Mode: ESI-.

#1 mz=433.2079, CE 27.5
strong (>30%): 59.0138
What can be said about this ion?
Composition C20H33O10-; not identified further.
Peaks:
  59.0138 = C2H3O2-

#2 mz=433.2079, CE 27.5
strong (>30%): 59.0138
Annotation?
Composition C20H33O10-; not identified further.
Peaks:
  59.0138 = C2H3O2-

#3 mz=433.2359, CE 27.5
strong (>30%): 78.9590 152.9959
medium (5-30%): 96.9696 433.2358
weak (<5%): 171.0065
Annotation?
Likely formula C21H39O7P ([M-H]-, ion C21H38O7P-). Likely class: Glycerophospholipids.
Peaks:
  78.9590 = O3P-
  96.9696 = H2O4P-
  152.9959 = C3H6O5P-
  171.0065 = C3H8O6P-
  433.2358 = C21H38O7P- precursor

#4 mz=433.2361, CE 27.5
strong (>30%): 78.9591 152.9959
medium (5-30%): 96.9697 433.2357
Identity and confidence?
Likely formula C21H39O7P ([M-H]-, ion C21H38O7P-).
Peaks:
  78.9591 = O3P-
  96.9697 = H2O4P-
  152.9959 = C3H6O5P-
  433.2357 = C21H38O7P- precursor

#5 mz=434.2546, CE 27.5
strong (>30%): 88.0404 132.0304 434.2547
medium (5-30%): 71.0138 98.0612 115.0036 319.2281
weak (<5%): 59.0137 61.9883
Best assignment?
Likely formula C24H37NO6 ([M-H]-, ion C24H36NO6-).
Peaks:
  59.0137 = C2H3O2-
  71.0138 = C3H3O2-
  88.0404 = C3H6NO2-
  98.0612 = C5H8NO-
  115.0036 = C4H3O4-
  132.0304 = C4H6NO4-
  319.2281 = C20H31O3-
  434.2547 = C24H36NO6- precursor

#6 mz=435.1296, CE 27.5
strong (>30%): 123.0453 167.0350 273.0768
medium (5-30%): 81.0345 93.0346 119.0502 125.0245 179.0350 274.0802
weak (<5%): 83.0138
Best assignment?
Phloridzin, C21H24O10, [M-H]-, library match (level 2). SMILES c1(O)cc(O)cc(OC2OC(CO)C(O)C(O)C2O)c1C(=O)CCc1ccc(O)cc1 Isomers are not excluded.
Peaks:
  81.0345 = C5H5O-
  83.0138 = C4H3O2-
  93.0346 = C6H5O-
  119.0502 = C8H7O-
  123.0453 = C7H7O2-
  125.0245 = C6H5O3-
  167.0350 = C8H7O4-
  179.0350 = C9H7O4-
  273.0768 = C15H13O5-

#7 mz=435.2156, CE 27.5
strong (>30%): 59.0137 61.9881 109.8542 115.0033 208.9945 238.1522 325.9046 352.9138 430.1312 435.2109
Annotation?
No confident match or formula.

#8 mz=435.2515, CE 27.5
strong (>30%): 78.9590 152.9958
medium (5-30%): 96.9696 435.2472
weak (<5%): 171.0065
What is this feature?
Likely formula C21H41O7P ([M-H]-, ion C21H40O7P-). Likely class: Glycerophospholipids.
Peaks:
  78.9590 = O3P-
  96.9696 = H2O4P-
  152.9958 = C3H6O5P-
  171.0065 = C3H8O6P-
  435.2472 = C21H40O7P- precursor

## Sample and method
Organism listed for the study: Sagittaria trifolia
MS platform: Q Exactive
Project: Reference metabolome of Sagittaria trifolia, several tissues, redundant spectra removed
